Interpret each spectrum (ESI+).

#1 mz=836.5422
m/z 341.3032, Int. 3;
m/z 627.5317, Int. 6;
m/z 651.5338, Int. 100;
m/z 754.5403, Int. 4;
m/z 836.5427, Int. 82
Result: Level 3: PS 40:6 | C46H78NO10P | [M+H]+. Only the total of carbons and double bonds is known. Retention 5.9 min.
Peak formulas, by exact mass: 836.5427 precursor | 754.5403 C42H77NO8P+

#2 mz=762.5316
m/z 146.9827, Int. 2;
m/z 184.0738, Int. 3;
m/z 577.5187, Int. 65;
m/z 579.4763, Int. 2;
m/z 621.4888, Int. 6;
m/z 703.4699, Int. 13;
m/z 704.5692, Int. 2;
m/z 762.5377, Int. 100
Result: Unknown. Retention 6.0 min.

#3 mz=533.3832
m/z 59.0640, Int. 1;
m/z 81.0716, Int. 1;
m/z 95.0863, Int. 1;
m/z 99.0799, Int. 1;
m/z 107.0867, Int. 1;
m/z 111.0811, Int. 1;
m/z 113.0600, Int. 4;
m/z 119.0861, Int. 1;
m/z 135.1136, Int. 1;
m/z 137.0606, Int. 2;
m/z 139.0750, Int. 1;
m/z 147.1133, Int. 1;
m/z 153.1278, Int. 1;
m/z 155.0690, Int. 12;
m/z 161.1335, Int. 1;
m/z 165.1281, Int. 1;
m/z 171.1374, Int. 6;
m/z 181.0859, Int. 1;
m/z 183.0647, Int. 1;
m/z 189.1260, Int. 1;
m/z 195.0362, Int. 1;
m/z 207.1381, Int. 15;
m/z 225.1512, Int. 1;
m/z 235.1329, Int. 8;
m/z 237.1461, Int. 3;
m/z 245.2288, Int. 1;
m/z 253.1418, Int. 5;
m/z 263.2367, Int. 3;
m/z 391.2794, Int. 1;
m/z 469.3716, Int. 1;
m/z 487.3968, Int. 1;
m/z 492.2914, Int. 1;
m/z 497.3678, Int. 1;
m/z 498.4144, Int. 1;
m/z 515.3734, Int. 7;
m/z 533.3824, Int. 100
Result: The ion is C32H53O6+. Retention 6.0 min.
Peak formulas, by exact mass: 533.3824 precursor | 515.3734 C32H51O5+ | 469.3716 C31H49O3+ | 263.2367 C18H31O+ | 235.1329 C14H19O3+ | 207.1381 C13H19O2+ | 183.0647 C9H11O4+ | 181.0859 C10H13O3+ | 171.1374 C10H19O2+ | 165.1281 C11H17O+ | 161.1335 C12H17+ | 153.1278 C10H17O+ | 139.0750 C8H11O2+ | 137.0606 C8H9O2+ | 119.0861 C9H11+ | 113.0600 C6H9O2+ | 111.0811 C7H11O+ | 107.0867 C8H11+ | 99.0799 C6H11O+ | 95.0863 C7H11+

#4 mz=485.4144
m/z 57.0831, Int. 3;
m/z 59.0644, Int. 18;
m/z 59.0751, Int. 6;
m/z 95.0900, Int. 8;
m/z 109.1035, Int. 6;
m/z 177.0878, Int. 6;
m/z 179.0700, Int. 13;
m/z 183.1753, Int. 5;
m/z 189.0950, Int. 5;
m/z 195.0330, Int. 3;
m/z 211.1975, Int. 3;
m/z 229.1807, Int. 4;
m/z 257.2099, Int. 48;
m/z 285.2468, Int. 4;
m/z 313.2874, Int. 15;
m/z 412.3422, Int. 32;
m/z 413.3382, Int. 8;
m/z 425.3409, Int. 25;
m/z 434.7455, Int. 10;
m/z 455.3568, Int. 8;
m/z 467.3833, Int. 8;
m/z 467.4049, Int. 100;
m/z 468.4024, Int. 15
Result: No confident match or formula. Retention 6.0 min.

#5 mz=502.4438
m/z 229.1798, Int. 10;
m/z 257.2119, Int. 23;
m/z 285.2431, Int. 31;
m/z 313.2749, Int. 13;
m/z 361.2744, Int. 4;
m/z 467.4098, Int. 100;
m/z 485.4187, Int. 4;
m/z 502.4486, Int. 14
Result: Level 3: DG 26:0 | C29H56O5 | [M+NH4]+. Only the total of carbons and double bonds is known. Retention 6.0 min.
Peak formulas, by exact mass: 502.4486 precursor | 485.4187 C29H57O5+ | 467.4098 C29H55O4+ | 313.2749 C19H37O3+ | 285.2431 C17H33O3+ | 257.2119 C15H29O3+ | 229.1798 C13H25O3+

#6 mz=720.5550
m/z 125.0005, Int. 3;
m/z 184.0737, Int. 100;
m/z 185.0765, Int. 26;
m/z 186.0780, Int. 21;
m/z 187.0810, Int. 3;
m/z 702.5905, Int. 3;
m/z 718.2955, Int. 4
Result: phosphatidylcholine; PC 31:0; C39H78NO8P; [M+H]+. Retention 6.1 min.
Peak formulas, by exact mass: 184.0737 C5H15NO4P+

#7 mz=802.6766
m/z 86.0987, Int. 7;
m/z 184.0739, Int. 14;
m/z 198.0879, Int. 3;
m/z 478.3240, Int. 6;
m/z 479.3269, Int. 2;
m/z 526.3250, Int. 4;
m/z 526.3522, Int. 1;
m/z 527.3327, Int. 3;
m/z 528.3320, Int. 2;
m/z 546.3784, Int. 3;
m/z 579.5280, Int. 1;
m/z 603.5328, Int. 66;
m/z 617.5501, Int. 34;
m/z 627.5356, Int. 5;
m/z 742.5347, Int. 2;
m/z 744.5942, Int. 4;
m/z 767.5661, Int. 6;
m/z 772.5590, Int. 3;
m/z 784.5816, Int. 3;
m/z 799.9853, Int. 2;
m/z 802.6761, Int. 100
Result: No annotation. Retention 6.1 min.

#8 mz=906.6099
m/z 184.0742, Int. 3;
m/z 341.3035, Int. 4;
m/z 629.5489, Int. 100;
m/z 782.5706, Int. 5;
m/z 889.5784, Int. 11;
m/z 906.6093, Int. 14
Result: Lipid: PI 38:3 (C47H85O13P, [M+NH4]+). Only the total of carbons and double bonds is known. Retention 6.1 min.
Peak formulas, by exact mass: 906.6093 precursor | 889.5784 C47H86O13P+ | 782.5706 C44H81NO8P+ | 629.5489 C41H73O4+

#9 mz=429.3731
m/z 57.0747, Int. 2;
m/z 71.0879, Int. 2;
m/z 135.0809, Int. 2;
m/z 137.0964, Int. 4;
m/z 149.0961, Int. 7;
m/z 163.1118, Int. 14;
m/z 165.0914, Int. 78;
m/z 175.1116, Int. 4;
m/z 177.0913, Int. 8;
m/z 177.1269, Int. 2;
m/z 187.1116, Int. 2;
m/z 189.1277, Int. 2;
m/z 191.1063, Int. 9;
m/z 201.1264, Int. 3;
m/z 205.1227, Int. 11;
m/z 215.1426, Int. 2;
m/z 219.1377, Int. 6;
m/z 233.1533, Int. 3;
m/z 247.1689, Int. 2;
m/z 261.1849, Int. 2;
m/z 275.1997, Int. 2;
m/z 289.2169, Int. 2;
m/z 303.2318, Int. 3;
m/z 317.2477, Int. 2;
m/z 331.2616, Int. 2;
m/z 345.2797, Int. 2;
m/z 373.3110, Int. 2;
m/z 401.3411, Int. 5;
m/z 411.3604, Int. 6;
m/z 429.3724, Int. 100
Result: The ion is C29H49O2+. Class: Prenol lipids. May be an in-source fragment. Retention 6.1 min.
Peak formulas, by exact mass: 429.3724 precursor | 411.3604 C29H47O+ | 401.3411 C27H45O2+ | 233.1533 C15H21O2+ | 219.1377 C14H19O2+ | 205.1227 C13H17O2+ | 191.1063 C12H15O2+ | 177.0913 C11H13O2+ | 175.1116 C12H15O+ | 165.0914 C10H13O2+ | 163.1118 C11H15O+ | 149.0961 C10H13O+ | 137.0964 C9H13O+

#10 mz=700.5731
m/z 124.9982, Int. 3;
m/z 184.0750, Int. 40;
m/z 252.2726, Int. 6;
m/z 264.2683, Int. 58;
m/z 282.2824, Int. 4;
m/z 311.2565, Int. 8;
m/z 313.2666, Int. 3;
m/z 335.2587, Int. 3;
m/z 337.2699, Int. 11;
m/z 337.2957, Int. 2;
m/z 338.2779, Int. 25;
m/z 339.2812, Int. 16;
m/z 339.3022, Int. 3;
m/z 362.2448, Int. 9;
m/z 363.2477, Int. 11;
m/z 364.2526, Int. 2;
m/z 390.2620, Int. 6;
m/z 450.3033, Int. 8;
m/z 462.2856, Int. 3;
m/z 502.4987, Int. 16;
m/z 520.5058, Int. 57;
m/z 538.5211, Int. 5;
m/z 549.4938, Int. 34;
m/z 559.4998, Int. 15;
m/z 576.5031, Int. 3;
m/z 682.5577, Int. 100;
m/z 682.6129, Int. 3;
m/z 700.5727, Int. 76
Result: Fragments are those of a hexosylceramide. Mass fits HexCer 18:1;O2/16:0, C40H77NO8, as [M+H]+. Retention 6.1 min.
Peak formulas, by exact mass: 700.5727 precursor | 549.4938 C38H63NO+• | 538.5211 C34H68NO3+ | 502.4987 C34H64NO+ | 311.2565 C19H35O3+ | 264.2683 C18H34N+

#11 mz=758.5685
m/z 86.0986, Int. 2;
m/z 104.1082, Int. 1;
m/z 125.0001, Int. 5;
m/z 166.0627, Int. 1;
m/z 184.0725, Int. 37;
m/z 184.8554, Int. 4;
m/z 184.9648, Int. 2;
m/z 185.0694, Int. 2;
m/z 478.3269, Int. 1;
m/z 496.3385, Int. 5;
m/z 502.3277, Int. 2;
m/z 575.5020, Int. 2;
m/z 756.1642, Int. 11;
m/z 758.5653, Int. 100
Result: [M+H]+ of PC 34:2, C42H80NO8P (rule-based lipid annotation). Retention 6.1 min.
Peak formulas, by exact mass: 758.5653 precursor | 575.5020 C37H67O4+ | 502.3277 C26H49NO6P+ | 496.3385 C24H51NO7P+ | 184.0725 C5H15NO4P+ | 125.0001 C2H6O4P+

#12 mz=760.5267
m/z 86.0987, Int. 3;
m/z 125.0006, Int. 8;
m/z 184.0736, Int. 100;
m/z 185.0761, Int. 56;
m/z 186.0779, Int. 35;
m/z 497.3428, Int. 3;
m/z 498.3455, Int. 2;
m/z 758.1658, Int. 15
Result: ether phosphatidylcholine; PC O-36:8; C44H74NO7P; [M+H]+. Retention 6.1 min.
Peak formulas, by exact mass: 184.0736 C5H15NO4P+ | 125.0006 C2H6O4P+

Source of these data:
Organism or sample type: Homo sapiens
Method: QTOF positive mode
Material: white subcutaneous adipose tissue
Title: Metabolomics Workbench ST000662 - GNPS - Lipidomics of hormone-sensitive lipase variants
